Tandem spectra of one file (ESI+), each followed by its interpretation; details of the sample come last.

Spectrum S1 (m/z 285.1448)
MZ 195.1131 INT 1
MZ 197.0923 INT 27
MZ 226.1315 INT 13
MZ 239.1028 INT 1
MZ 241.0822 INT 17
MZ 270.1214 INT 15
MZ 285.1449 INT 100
Neutral formula C13H20N2O5 ([M+H]+); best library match Palythene, SMILES CC=CNC1=C(OC)C(=NCC(=O)O)CC(O)(CO)C1. Alternative with the same formula: CCC=NC1=C(OC)C(=NCC(=O)O)CC(O)(CO)C1. It comes off at 0.5 min.
Annotated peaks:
195.1131 C10H15N2O2+ (C3H6O3 lost)
197.0923 C9H13N2O3+ (C4H8O2 lost)
226.1315 C11H18N2O3+•
239.1028 C11H15N2O4+ (C2H6O lost)
241.0822 C10H13N2O5+ (C3H8 lost)
270.1214 C12H18N2O5+•
285.1449 C13H21N2O5+ precursor

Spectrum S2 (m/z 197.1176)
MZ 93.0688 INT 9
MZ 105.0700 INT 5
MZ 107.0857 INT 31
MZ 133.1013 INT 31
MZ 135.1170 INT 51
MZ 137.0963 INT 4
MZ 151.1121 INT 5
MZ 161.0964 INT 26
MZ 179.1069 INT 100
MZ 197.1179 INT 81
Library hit: Loliolide; C11H16O3; [M+H]+; CC1(C)CC(O)CC2(C)OC(=O)C=C12. It comes off at 2.6 min.
Annotated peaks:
105.0700 C8H9+ (C3H8O3 lost)
107.0857 C8H11+ (C3H6O3 lost)
133.1013 C10H13+ (CH2O2 + H2O lost)
135.1170 C10H15+ (CH2O3 lost)
137.0963 C9H13O+ (C2H4O2 lost)
151.1121 C10H15O+ (CH2O2 lost)
161.0964 C11H13O+ (2 H2O lost)
179.1069 C11H15O2+ (H2O lost)
197.1179 C11H17O3+ precursor

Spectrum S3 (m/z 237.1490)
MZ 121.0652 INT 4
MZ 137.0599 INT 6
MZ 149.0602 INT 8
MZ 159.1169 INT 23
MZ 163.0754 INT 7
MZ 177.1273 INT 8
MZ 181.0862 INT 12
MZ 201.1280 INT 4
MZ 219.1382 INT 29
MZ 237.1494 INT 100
Likely formula C14H20O3 ([M+H]+, ion C14H21O3+). (p = 0.87). It comes off at 3.5 min.
Annotated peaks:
121.0652 C8H9O+
137.0599 C8H9O2+
149.0602 C9H9O2+ (C5H12O lost)
159.1169 C12H15+ (C2H6O3 lost)
163.0754 C10H11O2+ (C4H10O lost)
177.1273 C12H17O+ (C2H4O2 lost)
181.0862 C10H13O3+ (C4H8 lost)
201.1280 C14H17O+ (2 H2O lost)
219.1382 C14H19O2+ (H2O lost)
237.1494 C14H21O3+ precursor

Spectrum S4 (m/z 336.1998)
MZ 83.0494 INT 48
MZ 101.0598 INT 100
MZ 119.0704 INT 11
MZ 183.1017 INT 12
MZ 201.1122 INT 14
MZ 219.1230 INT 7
Likely formula C15H26O7 ([M+NH4]+, ion C15H30NO7+). (p = 0.99). It comes off at 3.6 min.
Annotated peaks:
83.0494 C5H7O+
101.0598 C5H9O2+
119.0704 C5H11O3+
183.1017 C10H15O3+
201.1122 C10H17O4+
219.1230 C10H19O5+

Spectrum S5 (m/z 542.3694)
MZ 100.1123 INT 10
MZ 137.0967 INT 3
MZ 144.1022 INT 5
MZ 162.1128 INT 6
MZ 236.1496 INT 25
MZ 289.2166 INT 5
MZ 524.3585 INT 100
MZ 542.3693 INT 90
Ion formula probably C29H52NO8+. (p = 0.63). It comes off at 4.0 min.
Annotated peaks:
100.1123 C6H14N+
144.1022 C7H14NO2+
162.1128 C7H16NO3+
236.1496 C10H22NO5+
289.2166 C19H29O2+
524.3585 C29H50NO7+ (H2O lost)
542.3693 C29H52NO8+ precursor

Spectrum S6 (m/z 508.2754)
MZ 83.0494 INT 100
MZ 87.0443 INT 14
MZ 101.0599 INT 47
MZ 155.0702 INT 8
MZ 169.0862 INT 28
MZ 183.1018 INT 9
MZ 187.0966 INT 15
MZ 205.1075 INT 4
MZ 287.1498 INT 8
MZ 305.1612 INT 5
Likely formula C23H38O11 ([M+NH4]+, ion C23H42NO11+). (p = 1.00). It comes off at 4.1 min.
Annotated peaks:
83.0494 C5H7O+
87.0443 C4H7O2+
101.0599 C5H9O2+
155.0702 C8H11O3+
169.0862 C9H13O3+
183.1018 C10H15O3+
187.0966 C9H15O4+
287.1498 C14H23O6+
305.1612 C14H25O7+

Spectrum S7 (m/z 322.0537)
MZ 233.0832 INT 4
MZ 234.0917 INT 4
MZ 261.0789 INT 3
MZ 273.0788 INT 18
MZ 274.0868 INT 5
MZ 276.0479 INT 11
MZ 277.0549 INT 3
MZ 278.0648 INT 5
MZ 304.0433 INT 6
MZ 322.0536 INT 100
Likely formula C18H11NO3S ([M+H]+, ion C18H12NO3S+). (p = 0.71). It comes off at 4.2 min.
Annotated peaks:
233.0832 C16H11NO+•
234.0917 C16H12NO+ (C2O2S lost)
261.0789 C17H11NO2+•
273.0788 C18H11NO2+•
274.0868 C18H12NO2+ (OS lost)
276.0479 C17H10NOS+ (CH2O2 lost)
277.0549 C17H11NOS+•
278.0648 C17H12NOS+ (CO2 lost)
304.0433 C18H10NO2S+ (H2O lost)
322.0536 C18H12NO3S+ precursor

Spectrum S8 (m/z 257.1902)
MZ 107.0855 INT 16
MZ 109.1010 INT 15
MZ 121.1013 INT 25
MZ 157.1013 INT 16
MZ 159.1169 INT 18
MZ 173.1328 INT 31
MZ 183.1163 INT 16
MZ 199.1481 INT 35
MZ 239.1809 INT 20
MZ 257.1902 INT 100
The ion is C18H25O+. Likely class: Prenol lipids. May be an in-source fragment. (p = 1.00). It comes off at 4.3 min.
Annotated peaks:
107.0855 C8H11+
109.1010 C8H13+
121.1013 C9H13+
157.1013 C12H13+
159.1169 C12H15+ (C6H10O lost)
173.1328 C13H17+ (C5H8O lost)
183.1163 C14H15+ (C4H10O lost)
199.1481 C15H19+ (C3H6O lost)
239.1809 C18H23+ (H2O lost)
257.1902 C18H25O+ precursor

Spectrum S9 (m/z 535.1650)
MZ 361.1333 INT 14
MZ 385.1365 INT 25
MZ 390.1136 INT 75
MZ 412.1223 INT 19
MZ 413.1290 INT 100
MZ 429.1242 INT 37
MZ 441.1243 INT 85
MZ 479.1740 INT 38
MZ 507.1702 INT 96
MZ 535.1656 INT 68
Likely formula C35H22N2O4 ([M+H]+, ion C35H23N2O4+). (p = 0.93). It comes off at 4.4 min.
Annotated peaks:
361.1333 C25H17N2O+
390.1136 C26H16NO3+
412.1223 C28H16N2O2+•
413.1290 C28H17N2O2+
429.1242 C28H17N2O3+
441.1243 C29H17N2O3+ (C6H6O lost)
479.1740 C33H23N2O2+ (C2O2 lost)
507.1702 C34H23N2O3+ (CO lost)
535.1656 C35H23N2O4+ precursor
Candidates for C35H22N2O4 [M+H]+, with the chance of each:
14% O=C1C(=Cc2ccc(O)cc2)c2[nH]c3ccccc3c2C1=C1C(=O)C(c2ccc(O)cc2)c2[nH]c3ccccc3c21 (in silico)
86% none of these

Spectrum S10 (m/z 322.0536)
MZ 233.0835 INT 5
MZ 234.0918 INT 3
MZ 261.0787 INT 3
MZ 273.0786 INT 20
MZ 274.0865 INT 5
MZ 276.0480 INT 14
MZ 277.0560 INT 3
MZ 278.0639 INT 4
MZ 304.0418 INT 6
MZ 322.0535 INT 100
Likely formula C18H11NO3S ([M+H]+, ion C18H12NO3S+). (p = 0.71). It comes off at 4.5 min.
Annotated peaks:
233.0835 C16H11NO+•
234.0918 C16H12NO+ (C2O2S lost)
261.0787 C17H11NO2+•
273.0786 C18H11NO2+•
274.0865 C18H12NO2+ (OS lost)
276.0480 C17H10NOS+ (CH2O2 lost)
277.0560 C17H11NOS+•
278.0639 C17H12NOS+ (CO2 lost)
304.0418 C18H10NO2S+ (H2O lost)
322.0535 C18H12NO3S+ precursor

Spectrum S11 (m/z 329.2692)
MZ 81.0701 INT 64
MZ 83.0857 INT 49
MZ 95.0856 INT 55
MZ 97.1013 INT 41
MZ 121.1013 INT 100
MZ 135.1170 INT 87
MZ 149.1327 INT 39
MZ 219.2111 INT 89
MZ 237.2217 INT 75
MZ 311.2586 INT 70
The ion is C19H37O4+. (p = 1.00). It comes off at 4.8 min.
Annotated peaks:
81.0701 C6H9+
83.0857 C6H11+
95.0856 C7H11+
97.1013 C7H13+
121.1013 C9H13+
135.1170 C10H15+
149.1327 C11H17+
219.2111 C16H27+
237.2217 C16H29O+ (C3H8O3 lost)
311.2586 C19H35O3+ (H2O lost)

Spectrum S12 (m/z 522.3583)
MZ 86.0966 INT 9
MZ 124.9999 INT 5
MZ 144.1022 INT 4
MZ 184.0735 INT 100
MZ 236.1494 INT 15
The ion is C26H53NO7P+. Likely class: Glycerophospholipids. (p = 1.00). It comes off at 4.9 min.
Annotated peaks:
86.0966 C5H12N+
124.9999 C2H6O4P+
144.1022 C7H14NO2+
184.0735 C5H15NO4P+

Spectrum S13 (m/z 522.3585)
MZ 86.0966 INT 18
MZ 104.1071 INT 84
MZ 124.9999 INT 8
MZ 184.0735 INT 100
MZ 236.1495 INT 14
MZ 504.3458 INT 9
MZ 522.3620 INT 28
LPC 18:1, C26H52NO7P, [M+H]+; lysophosphatidylcholine by its class-specific fragments. Double-bond position and branching are not determined. It comes off at 5.0 min.
Annotated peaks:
86.0966 C5H12N+
104.1071 C5H14NO+
124.9999 C2H6O4P+
184.0735 C5H15NO4P+
504.3458 C26H51NO6P+ (H2O lost)
522.3620 C26H53NO7P+ precursor

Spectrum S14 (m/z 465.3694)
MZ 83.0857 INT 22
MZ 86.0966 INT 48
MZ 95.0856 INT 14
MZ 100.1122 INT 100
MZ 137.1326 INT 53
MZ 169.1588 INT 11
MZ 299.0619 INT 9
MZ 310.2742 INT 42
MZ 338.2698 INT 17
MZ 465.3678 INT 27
The ion is C27H49N2O4+. (p = 0.95). It comes off at 5.1 min.
Annotated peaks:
83.0857 C6H11+
86.0966 C5H12N+
95.0856 C7H11+
100.1122 C6H14N+
137.1326 C10H17+
169.1588 C11H21O+
310.2742 C19H36NO2+
338.2698 C20H36NO3+
465.3678 C27H49N2O4+ precursor

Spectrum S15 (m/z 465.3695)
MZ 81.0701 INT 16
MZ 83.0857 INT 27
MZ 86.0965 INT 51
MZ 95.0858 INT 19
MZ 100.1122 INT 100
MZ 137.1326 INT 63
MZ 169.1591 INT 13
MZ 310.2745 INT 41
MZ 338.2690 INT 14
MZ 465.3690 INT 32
The ion is C27H49N2O4+. (p = 0.95). It comes off at 5.2 min.
Annotated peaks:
81.0701 C6H9+
83.0857 C6H11+
86.0965 C5H12N+
95.0858 C7H11+
100.1122 C6H14N+
137.1326 C10H17+
169.1591 C11H21O+
310.2745 C19H36NO2+
338.2690 C20H36NO3+
465.3690 C27H49N2O4+ precursor

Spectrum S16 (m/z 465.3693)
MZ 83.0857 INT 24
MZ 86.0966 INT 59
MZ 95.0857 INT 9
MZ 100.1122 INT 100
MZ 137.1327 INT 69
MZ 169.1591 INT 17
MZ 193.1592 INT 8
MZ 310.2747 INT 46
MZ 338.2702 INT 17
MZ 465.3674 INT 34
The ion is C27H49N2O4+. (p = 0.95). It comes off at 5.3 min.
Annotated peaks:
83.0857 C6H11+
86.0966 C5H12N+
95.0857 C7H11+
100.1122 C6H14N+
137.1327 C10H17+
169.1591 C11H21O+
193.1592 C13H21O+
310.2747 C19H36NO2+
338.2702 C20H36NO3+
465.3674 C27H49N2O4+ precursor

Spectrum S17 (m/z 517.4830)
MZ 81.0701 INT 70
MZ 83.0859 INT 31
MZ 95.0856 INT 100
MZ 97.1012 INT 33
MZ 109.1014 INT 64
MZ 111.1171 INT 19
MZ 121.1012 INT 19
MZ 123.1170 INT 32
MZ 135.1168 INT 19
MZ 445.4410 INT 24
Likely formula C31H64O5 ([M+H]+, ion C31H65O5+). (p = 0.97). It comes off at 5.8 min.
Annotated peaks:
81.0701 C6H9+
83.0859 C6H11+
95.0856 C7H11+
97.1012 C7H13+
109.1014 C8H13+
111.1171 C8H15+
121.1012 C9H13+
123.1170 C9H15+
135.1168 C10H15+
445.4410 C31H57O+ (H8O4 lost)

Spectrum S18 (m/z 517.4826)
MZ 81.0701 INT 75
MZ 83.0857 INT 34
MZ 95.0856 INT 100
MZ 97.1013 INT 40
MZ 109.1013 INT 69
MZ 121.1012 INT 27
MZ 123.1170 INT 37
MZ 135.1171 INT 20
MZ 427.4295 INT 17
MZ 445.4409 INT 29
Likely formula C31H64O5 ([M+H]+, ion C31H65O5+). (p = 0.97). It comes off at 6.0 min.
Annotated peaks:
81.0701 C6H9+
83.0857 C6H11+
95.0856 C7H11+
97.1013 C7H13+
109.1013 C8H13+
121.1012 C9H13+
123.1170 C9H15+
135.1171 C10H15+
427.4295 C31H55+ (H10O5 lost)
445.4409 C31H57O+ (H8O4 lost)

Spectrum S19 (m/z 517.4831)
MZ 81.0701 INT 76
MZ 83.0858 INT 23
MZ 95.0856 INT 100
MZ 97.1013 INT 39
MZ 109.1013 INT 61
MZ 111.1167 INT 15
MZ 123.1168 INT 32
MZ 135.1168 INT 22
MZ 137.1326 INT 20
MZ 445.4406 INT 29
Likely formula C31H64O5 ([M+H]+, ion C31H65O5+). (p = 0.97). It comes off at 6.0 min.
Annotated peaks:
81.0701 C6H9+
83.0858 C6H11+
95.0856 C7H11+
97.1013 C7H13+
109.1013 C8H13+
111.1167 C8H15+
123.1168 C9H15+
135.1168 C10H15+
137.1326 C10H17+
445.4406 C31H57O+ (H8O4 lost)

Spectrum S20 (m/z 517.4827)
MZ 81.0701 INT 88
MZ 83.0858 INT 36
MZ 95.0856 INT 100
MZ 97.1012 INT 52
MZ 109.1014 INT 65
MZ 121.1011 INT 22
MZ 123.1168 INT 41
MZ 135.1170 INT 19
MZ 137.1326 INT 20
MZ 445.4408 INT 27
Likely formula C31H64O5 ([M+H]+, ion C31H65O5+). Likely class: Fatty Acyls. (p = 0.97). It comes off at 6.1 min.
Annotated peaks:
81.0701 C6H9+
83.0858 C6H11+
95.0856 C7H11+
97.1012 C7H13+
109.1014 C8H13+
121.1011 C9H13+
123.1168 C9H15+
135.1170 C10H15+
137.1326 C10H17+
445.4408 C31H57O+ (H8O4 lost)

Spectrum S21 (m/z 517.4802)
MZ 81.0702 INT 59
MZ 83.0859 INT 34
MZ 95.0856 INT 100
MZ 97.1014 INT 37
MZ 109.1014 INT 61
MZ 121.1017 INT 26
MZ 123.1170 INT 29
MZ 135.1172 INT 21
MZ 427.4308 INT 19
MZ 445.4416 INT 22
Likely formula C31H64O5 ([M+H]+, ion C31H65O5+). Likely class: Fatty Acyls. (p = 0.97). It comes off at 6.2 min.
Annotated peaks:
81.0702 C6H9+
83.0859 C6H11+
95.0856 C7H11+
97.1014 C7H13+
109.1014 C8H13+
121.1017 C9H13+
123.1170 C9H15+
135.1172 C10H15+
427.4308 C31H55+ (H10O5 lost)
445.4416 C31H57O+ (H8O4 lost)

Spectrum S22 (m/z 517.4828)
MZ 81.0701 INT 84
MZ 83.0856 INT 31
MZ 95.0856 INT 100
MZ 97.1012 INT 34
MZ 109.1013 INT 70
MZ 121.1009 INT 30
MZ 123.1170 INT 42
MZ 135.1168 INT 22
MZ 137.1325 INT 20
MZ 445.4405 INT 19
Likely formula C31H64O5 ([M+H]+, ion C31H65O5+). (p = 0.96). It comes off at 6.2 min.
Annotated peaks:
81.0701 C6H9+
83.0856 C6H11+
95.0856 C7H11+
97.1012 C7H13+
109.1013 C8H13+
121.1009 C9H13+
123.1170 C9H15+
135.1168 C10H15+
137.1325 C10H17+
445.4405 C31H57O+ (H8O4 lost)

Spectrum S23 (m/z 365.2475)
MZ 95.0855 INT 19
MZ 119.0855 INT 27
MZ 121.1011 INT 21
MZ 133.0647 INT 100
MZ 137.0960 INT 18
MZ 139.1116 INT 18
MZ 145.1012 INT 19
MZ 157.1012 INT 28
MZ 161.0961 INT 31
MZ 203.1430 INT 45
Likely formula C25H32O2 ([M+H]+, ion C25H33O2+). (p = 0.99). It comes off at 6.5 min.
Annotated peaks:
95.0855 C7H11+
119.0855 C9H11+
121.1011 C9H13+
133.0647 C9H9O+
137.0960 C9H13O+
139.1116 C9H15O+
145.1012 C11H13+
157.1012 C12H13+
161.0961 C11H13O+
203.1430 C14H19O+
Candidates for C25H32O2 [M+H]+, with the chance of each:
9% CC(C=O)=CC=CC=C(C)C=CC=C(C)C=CC1=C(C)C(=O)CCC1(C)C (in silico)
4% CC(C=CC1=C(O)CCCC1(C)C)=CC=CC(C)=Cc1ccc(O)c(C)c1
87% none of these

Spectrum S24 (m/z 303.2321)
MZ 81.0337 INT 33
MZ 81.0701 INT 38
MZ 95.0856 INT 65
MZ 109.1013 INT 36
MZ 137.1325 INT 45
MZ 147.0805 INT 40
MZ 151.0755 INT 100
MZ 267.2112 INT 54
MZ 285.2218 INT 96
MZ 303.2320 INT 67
The ion is C20H31O2+. (p = 0.98). It comes off at 6.9 min.
Annotated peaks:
81.0337 C5H5O+
81.0701 C6H9+
95.0856 C7H11+
109.1013 C8H13+
137.1325 C10H17+
147.0805 C10H11O+
151.0755 C9H11O2+
267.2112 C20H27+ (2 H2O lost)
285.2218 C20H29O+ (H2O lost)
303.2320 C20H31O2+ precursor

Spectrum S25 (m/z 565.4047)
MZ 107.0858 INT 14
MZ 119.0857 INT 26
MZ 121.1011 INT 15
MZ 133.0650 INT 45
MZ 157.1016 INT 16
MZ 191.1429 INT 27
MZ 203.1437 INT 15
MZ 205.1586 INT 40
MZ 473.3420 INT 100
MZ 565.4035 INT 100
[M+H]+ of C40H52O2: Canthaxanthin (Euglenanone), CC(C=CC=C(C)C=CC1=C(C)C(=O)CCC1(C)C)=CC=CC=C(C)C=CC=C(C)C=CC1=C(C)C(=O)CCC1(C)C, or an isomer much like it. (p = 0.92). It comes off at 7.2 min.
Annotated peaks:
107.0858 C8H11+
119.0857 C9H11+
121.1011 C9H13+
133.0650 C9H9O+
157.1016 C12H13+
191.1429 C13H19O+
203.1437 C14H19O+
205.1586 C14H21O+
473.3420 C33H45O2+ (C7H8 lost)
565.4035 C40H53O2+ precursor
Candidates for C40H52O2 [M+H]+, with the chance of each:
20% Canthaxanthin (Euglenanone), CC(C=CC=C(C)C=CC1=C(C)C(=O)CCC1(C)C)=CC=CC=C(C)C=CC=C(C)C=CC1=C(C)C(=O)CCC1(C)C
6% CC(C=CC=C(C)C=CC1=CC(=O)C(C)CC1(C)C)=CC=CC=C(C)C=CC=C(C)C=CC1=C(C)C(=O)CCC1(C)C
5% CC(C=CC=C(C)C=CC1=C(C)CC(=O)CC1(C)C)=CC=CC=C(C)C=CC=C(C)C=CC1=C(C)CC(=O)CC1(C)C
4% CC(=O)C1=C(C=CC(C)=CC=CC(C)=CC=CC=C(C)C=CC=C(C)C=CC2=C(C(C)=O)CCC2(C)C)C(C)(C)CC1
65% none of these

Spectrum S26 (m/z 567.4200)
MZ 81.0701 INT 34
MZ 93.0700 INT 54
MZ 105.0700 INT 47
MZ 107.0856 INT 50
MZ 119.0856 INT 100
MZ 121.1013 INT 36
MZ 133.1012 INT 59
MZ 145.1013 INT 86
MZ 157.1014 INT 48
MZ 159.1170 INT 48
The ion is C40H55O2+. (p = 1.00). It comes off at 7.4 min.
Annotated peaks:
81.0701 C6H9+
93.0700 C7H9+
105.0700 C8H9+
107.0856 C8H11+
119.0856 C9H11+
121.1013 C9H13+
133.1012 C10H13+
145.1013 C11H13+
157.1014 C12H13+
159.1170 C12H15+

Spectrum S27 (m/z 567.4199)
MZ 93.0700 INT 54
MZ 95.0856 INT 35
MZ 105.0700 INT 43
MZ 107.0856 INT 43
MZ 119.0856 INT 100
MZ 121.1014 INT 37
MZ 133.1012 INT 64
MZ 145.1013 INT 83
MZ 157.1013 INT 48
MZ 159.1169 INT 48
The ion is C40H55O2+. (p = 1.00). It comes off at 7.5 min.
Annotated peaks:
93.0700 C7H9+
95.0856 C7H11+
105.0700 C8H9+
107.0856 C8H11+
119.0856 C9H11+
121.1014 C9H13+
133.1012 C10H13+
145.1013 C11H13+
157.1013 C12H13+
159.1169 C12H15+

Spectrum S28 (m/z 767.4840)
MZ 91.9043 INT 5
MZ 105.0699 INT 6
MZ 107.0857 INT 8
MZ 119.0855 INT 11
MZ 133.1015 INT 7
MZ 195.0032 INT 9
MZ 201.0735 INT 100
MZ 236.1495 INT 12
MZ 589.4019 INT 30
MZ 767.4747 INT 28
Likely formula C47H68O7 ([M+Na]+, ion C47H68NaO7+). (p = 0.90). It comes off at 7.6 min.
Annotated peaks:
105.0699 C8H9+
107.0857 C8H11+
119.0855 C9H11+
133.1015 C10H13+
201.0735 C7H14NaO5+
589.4019 C40H54NaO2+

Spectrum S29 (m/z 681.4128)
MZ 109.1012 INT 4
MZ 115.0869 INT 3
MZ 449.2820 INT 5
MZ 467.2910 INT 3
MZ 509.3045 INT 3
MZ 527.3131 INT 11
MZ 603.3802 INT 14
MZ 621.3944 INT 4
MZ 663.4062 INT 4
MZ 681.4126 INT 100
Likely formula C42H58O6 ([M+Na]+, ion C42H58NaO6+). (p = 0.97). It comes off at 7.6 min.
Annotated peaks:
109.1012 C8H13+
449.2820 C31H38NaO+
467.2910 C31H40NaO2+
527.3131 C33H44NaO4+
603.3802 C40H52NaO3+ (C2H6O3 lost)
663.4062 C42H56NaO5+ (H2O lost)
681.4126 C42H58NaO6+ precursor
Candidates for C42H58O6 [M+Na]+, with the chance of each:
30% Fucoxanthin, CC(=O)OC1CC(C)(C)C(=C=CC(C)=CC=CC(C)=CC=CC=C(C)C=CC=C(C)C(=O)CC23OC2(C)CC(O)CC3(C)C)C(C)(O)C1
70% none of these

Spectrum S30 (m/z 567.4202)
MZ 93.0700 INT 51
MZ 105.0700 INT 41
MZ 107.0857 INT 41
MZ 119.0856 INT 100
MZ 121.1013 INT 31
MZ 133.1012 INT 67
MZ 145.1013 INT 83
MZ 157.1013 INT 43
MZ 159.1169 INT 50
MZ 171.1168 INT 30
The ion is C40H55O2+. (p = 1.00). It comes off at 7.7 min.
Annotated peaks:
93.0700 C7H9+
105.0700 C8H9+
107.0857 C8H11+
119.0856 C9H11+
121.1013 C9H13+
133.1012 C10H13+
145.1013 C11H13+
157.1013 C12H13+
159.1169 C12H15+
171.1168 C13H15+

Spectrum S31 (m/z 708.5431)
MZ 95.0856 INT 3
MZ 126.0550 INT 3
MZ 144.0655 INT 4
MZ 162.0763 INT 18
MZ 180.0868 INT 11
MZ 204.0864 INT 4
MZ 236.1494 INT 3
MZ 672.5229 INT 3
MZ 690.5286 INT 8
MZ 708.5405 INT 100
Level 3: C41H73NO8 | [M+H]+ | Bacteriohopanetetrol carbapseudopentose ether or isomer | OC(C(O)CCC(C)C1CCC2(C)C1CCC1(C)C2CCC2C3(C)CCCC(C)(C)C3CCC21C)C(O)COC1C(N)C(O)C(O)C1(O)CO. It comes off at 7.7 min.
Annotated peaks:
95.0856 C7H11+
126.0550 C6H8NO2+
144.0655 C6H10NO3+
162.0763 C6H12NO4+
180.0868 C6H14NO5+
204.0864 C8H14NO5+
690.5286 C41H72NO7+ (H2O lost)
708.5405 C41H74NO8+ precursor

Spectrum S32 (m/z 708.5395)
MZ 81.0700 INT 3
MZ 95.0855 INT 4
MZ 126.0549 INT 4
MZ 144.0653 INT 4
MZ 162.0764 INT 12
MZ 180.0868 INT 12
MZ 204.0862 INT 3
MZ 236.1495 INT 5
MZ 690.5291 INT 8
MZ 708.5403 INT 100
Tentative: Bacteriohopanetetrol carbapseudopentose ether (C41H73NO8, [M+H]+), C1CC2C(C)(C)CCCC2(C)C2CCC3C4(C)CCC(C(C)CCC(O)C(O)C(O)COC5C(N)C(O)C(O)C5(O)CO)C4CCC3(C)C12C, or a close isomer. It comes off at 7.8 min.
Annotated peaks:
81.0700 C6H9+
95.0855 C7H11+
126.0549 C6H8NO2+
144.0653 C6H10NO3+
162.0764 C6H12NO4+
180.0868 C6H14NO5+
204.0862 C8H14NO5+
690.5291 C41H72NO7+ (H2O lost)
708.5403 C41H74NO8+ precursor

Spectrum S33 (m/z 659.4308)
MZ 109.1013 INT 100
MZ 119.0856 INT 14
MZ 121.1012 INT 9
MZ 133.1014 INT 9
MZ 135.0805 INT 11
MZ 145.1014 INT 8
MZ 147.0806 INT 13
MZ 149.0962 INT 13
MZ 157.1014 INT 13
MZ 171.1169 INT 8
Fucoxanthin, C42H58O6, [M+H]+, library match (level 2). SMILES CC(=O)OC1CC(C)(C)C(=C=CC(C)=CC=CC(C)=CC=CC=C(C)C=CC=C(C)C(=O)CC23OC2(C)CC(O)CC3(C)C)C(C)(O)C1. It comes off at 7.9 min.
Annotated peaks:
109.1013 C8H13+
119.0856 C9H11+
121.1012 C9H13+
133.1014 C10H13+
135.0805 C9H11O+
145.1014 C11H13+
147.0806 C10H11O+
149.0962 C10H13O+
157.1014 C12H13+
171.1169 C13H15+

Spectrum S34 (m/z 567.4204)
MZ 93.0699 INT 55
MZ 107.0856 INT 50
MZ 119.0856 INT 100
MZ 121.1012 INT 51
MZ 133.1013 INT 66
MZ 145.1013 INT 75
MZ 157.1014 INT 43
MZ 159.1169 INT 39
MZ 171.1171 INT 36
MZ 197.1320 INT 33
The ion is C40H55O2+. (p = 1.00). It comes off at 8.1 min.
Annotated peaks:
93.0699 C7H9+
107.0856 C8H11+
119.0856 C9H11+
121.1012 C9H13+
133.1013 C10H13+
145.1013 C11H13+
157.1014 C12H13+
159.1169 C12H15+
171.1171 C13H15+
197.1320 C15H17+

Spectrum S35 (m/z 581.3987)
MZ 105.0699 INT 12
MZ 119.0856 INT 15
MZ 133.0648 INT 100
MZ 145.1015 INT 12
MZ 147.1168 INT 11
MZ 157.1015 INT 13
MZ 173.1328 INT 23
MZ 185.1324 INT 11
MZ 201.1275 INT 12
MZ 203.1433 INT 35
The ion is C40H53O3+. (p = 0.96). It comes off at 8.5 min.
Annotated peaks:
105.0699 C8H9+
119.0856 C9H11+
133.0648 C9H9O+
145.1015 C11H13+
147.1168 C11H15+
157.1015 C12H13+
173.1328 C13H17+
185.1324 C14H17+
201.1275 C14H17O+
203.1433 C14H19O+

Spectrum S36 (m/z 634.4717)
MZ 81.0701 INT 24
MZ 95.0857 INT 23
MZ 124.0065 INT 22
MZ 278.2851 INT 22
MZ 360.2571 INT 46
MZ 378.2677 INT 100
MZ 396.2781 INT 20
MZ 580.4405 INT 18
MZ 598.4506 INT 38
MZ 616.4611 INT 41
Level 4: C34H67NO7S | [M+H]+. It comes off at 8.6 min.
Annotated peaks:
81.0701 C6H9+
95.0857 C7H11+
124.0065 C2H6NO3S+
278.2851 C19H36N+
360.2571 C19H38NO3S+
378.2677 C19H40NO4S+
396.2781 C19H42NO5S+
580.4405 C34H62NO4S+ (3 H2O lost)
598.4506 C34H64NO5S+ (2 H2O lost)
616.4611 C34H66NO6S+ (H2O lost)

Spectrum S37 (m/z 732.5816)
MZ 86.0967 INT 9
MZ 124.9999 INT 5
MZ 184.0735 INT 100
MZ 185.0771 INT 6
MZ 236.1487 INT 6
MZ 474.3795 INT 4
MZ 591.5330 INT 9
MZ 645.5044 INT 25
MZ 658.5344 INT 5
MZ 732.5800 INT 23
[M+H]+ of DGTS 34:4, C44H77NO7 (rule-based lipid annotation). It comes off at 8.6 min.
Annotated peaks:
236.1487 C10H22NO5+
474.3795 C26H52NO6+
591.5330 C38H71O4+
732.5800 C44H78NO7+ precursor

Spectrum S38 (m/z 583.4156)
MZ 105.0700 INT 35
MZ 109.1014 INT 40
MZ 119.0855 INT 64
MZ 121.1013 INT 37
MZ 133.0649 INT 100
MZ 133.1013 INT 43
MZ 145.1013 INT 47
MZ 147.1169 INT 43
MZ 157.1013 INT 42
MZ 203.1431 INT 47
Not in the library, but it fragments like Astaxanthin (CC(C=CC=C(C)C=CC1C(C)C(=O)C(=O)CC1(C)C)=CC=CC=C(C)C=CC=C(C)C=CC1C(C)C(=O)C(=O)CC1(C)C) offset by -13.9793 = +H2 -O. That gives C40H54O3 ([M+H]+). The scaffold is a hypothesis. It comes off at 8.7 min.
Annotated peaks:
105.0700 C8H9+
109.1014 C8H13+
119.0855 C9H11+
121.1013 C9H13+
133.0649 C9H9O+
133.1013 C10H13+
145.1013 C11H13+
147.1169 C11H15+
157.1013 C12H13+

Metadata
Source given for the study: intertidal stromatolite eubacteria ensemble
MS platform: Q Exactive
Preparation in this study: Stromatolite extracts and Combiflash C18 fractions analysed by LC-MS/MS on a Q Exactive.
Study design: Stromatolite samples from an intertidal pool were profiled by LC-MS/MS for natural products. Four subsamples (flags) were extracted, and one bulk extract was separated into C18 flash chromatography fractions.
This injection: flag: 3; setting: intertidal pool; material: stromatolite
Project: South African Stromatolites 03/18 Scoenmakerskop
